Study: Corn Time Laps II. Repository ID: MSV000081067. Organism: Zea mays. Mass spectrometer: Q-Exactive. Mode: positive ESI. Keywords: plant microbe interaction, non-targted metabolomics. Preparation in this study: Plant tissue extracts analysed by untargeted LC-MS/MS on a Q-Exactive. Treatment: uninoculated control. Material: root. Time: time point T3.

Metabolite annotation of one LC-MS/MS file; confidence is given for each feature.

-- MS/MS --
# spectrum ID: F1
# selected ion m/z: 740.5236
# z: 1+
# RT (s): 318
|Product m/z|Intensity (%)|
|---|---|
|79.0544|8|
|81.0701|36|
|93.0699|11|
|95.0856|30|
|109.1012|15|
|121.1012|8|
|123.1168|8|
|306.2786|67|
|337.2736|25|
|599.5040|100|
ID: Fragments are those of a phosphatidylethanolamine. Mass fits PE 36:4, C41H74NO8P, as [M+H]+. Sum composition; the individual chains are not resolved.
Assigned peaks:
  79.0544: C6H7+
  81.0701: C6H9+
  93.0699: C7H9+
  95.0856: C7H11+
  109.1012: C8H13+
  121.1012: C9H13+
  123.1168: C9H15+
  306.2786: C20H36NO+
  337.2736: C21H37O3+
  599.5040: C39H67O4+

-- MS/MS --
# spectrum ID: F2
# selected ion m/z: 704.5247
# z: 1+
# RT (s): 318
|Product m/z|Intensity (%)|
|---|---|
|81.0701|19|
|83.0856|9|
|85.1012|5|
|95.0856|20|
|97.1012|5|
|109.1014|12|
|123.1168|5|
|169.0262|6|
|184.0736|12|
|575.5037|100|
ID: Composition C38H75NO8P+; not identified further. Likely class: Glycerophospholipids.
Assigned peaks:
  81.0701: C6H9+
  83.0856: C6H11+
  85.1012: C6H13+
  95.0856: C7H11+
  97.1012: C7H13+
  109.1014: C8H13+
  123.1168: C9H15+
  169.0262: C4H10O5P+
  184.0736: C5H15NO4P+
  575.5037: C37H67O4+

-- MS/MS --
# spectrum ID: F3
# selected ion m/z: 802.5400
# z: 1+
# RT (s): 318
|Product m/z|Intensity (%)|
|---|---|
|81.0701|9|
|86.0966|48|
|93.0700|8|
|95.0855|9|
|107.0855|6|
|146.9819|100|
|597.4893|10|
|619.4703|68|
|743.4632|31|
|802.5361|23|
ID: Lipid PC 36:5 (C44H78NO8P, [M+Na]+); chains and positions are not fixed.
Assigned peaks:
  81.0701: C6H9+
  86.0966: C5H12N+
  93.0700: C7H9+
  95.0855: C7H11+
  107.0855: C8H11+
  146.9819: C2H5NaO4P+
  597.4893: C39H65O4+
  743.4632: C41H69NaO8P+
  802.5361: C44H78NNaO8P+ precursor

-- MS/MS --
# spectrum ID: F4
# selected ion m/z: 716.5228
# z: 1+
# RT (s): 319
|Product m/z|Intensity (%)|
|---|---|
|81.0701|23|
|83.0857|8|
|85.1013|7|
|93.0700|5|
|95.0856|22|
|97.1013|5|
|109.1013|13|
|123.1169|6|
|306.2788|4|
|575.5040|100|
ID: PE 34:2, C39H74NO8P, [M+H]+; phosphatidylethanolamine by its class-specific fragments. Sum composition; the individual chains are not resolved.
Assigned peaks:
  81.0701: C6H9+
  83.0857: C6H11+
  85.1013: C6H13+
  93.0700: C7H9+
  95.0856: C7H11+
  97.1013: C7H13+
  109.1013: C8H13+
  123.1169: C9H15+
  306.2788: C20H36NO+
  575.5040: C37H67O4+

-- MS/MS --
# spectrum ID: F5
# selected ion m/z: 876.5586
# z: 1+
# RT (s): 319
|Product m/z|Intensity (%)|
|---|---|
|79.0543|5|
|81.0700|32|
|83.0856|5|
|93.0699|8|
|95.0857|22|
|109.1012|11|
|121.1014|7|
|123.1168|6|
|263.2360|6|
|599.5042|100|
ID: Fragments are those of a phosphatidylinositol. Mass fits PI 36:4, C45H79O13P, as [M+NH4]+.
Assigned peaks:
  79.0543: C6H7+
  81.0700: C6H9+
  83.0856: C6H11+
  93.0699: C7H9+
  95.0857: C7H11+
  109.1012: C8H13+
  121.1014: C9H13+
  123.1168: C9H15+
  263.2360: C18H31O+
  599.5042: C39H67O4+

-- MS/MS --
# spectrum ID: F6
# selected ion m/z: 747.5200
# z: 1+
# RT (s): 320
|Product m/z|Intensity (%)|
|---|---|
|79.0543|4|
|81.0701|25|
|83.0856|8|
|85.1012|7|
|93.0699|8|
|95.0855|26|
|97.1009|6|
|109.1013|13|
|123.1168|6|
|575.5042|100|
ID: Ion C40H76O10P+, likely [M+H]+ of C40H75O10P; structure open. Likely class: Glycerophospholipids.
Assigned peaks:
  79.0543: C6H7+
  81.0701: C6H9+
  83.0856: C6H11+
  85.1012: C6H13+
  93.0699: C7H9+
  95.0855: C7H11+
  97.1009: C7H13+
  109.1013: C8H13+
  123.1168: C9H15+
  575.5042: C37H67O4+

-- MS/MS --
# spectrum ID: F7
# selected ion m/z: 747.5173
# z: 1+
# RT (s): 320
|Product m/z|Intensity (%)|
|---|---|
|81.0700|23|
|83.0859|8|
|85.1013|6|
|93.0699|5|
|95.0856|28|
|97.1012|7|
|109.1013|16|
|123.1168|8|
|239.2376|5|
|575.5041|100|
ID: Ion C40H76O10P+, likely [M+H]+ of C40H75O10P; structure open. Likely class: Glycerophospholipids.
Assigned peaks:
  81.0700: C6H9+
  83.0859: C6H11+
  85.1013: C6H13+
  93.0699: C7H9+
  95.0856: C7H11+
  97.1012: C7H13+
  109.1013: C8H13+
  123.1168: C9H15+
  239.2376: C16H31O+
  575.5041: C37H67O4+

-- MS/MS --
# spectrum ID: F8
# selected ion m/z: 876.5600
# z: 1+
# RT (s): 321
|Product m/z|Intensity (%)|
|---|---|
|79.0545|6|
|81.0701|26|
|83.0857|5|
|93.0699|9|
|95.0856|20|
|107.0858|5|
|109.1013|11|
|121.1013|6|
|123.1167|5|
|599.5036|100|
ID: Fragments are those of a phosphatidylinositol. Mass fits PI 36:4, C45H79O13P, as [M+NH4]+.
Assigned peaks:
  79.0545: C6H7+
  81.0701: C6H9+
  83.0857: C6H11+
  93.0699: C7H9+
  95.0856: C7H11+
  107.0858: C8H11+
  109.1013: C8H13+
  121.1013: C9H13+
  123.1167: C9H15+
  599.5036: C39H67O4+

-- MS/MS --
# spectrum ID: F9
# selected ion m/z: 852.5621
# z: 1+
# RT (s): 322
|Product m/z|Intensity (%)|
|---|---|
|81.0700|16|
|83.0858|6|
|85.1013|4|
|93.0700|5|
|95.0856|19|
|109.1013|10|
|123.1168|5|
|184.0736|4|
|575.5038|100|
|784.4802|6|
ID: [M+NH4]+ of PI 34:2, C43H79O13P (rule-based lipid annotation).
Assigned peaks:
  81.0700: C6H9+
  83.0858: C6H11+
  85.1013: C6H13+
  93.0700: C7H9+
  95.0856: C7H11+
  109.1013: C8H13+
  123.1168: C9H15+
  575.5038: C37H67O4+

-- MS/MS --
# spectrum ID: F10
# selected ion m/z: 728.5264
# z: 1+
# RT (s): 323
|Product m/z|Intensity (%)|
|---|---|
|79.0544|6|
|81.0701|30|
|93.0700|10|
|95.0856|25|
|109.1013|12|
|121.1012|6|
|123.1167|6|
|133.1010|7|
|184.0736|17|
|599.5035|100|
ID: Level 3: related to PE 36:4, with -C (-12.0000 Da). Ion C40H75NO8P+, neutral C40H74NO8P. The formula is firmer than the structure.
Assigned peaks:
  79.0544: C6H7+
  81.0701: C6H9+
  93.0700: C7H9+
  95.0856: C7H11+
  109.1013: C8H13+
  121.1012: C9H13+
  123.1167: C9H15+
  133.1010: C10H13+
  184.0736: C5H15NO4P+
  599.5035: C39H67O4+

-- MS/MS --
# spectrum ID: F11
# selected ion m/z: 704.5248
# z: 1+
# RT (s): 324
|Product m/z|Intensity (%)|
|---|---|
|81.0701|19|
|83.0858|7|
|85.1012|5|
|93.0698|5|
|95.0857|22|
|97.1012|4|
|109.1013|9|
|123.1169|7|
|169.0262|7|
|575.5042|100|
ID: Composition C38H75NO8P+; not identified further. Likely class: Glycerophospholipids.
Assigned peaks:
  81.0701: C6H9+
  83.0858: C6H11+
  85.1012: C6H13+
  93.0698: C7H9+
  95.0857: C7H11+
  97.1012: C7H13+
  109.1013: C8H13+
  123.1169: C9H15+
  169.0262: C4H10O5P+
  575.5042: C37H67O4+

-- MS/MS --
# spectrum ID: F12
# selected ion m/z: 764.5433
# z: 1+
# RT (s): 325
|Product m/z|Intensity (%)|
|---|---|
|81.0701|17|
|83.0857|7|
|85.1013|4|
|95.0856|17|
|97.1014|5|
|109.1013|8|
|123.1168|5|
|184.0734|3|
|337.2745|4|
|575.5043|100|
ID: Lipid: PG 34:2 (C40H75O10P, [M+NH4]+). Sum composition; the individual chains are not resolved.
Assigned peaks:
  81.0701: C6H9+
  83.0857: C6H11+
  85.1013: C6H13+
  95.0856: C7H11+
  97.1014: C7H13+
  109.1013: C8H13+
  123.1168: C9H15+
  575.5043: C37H67O4+
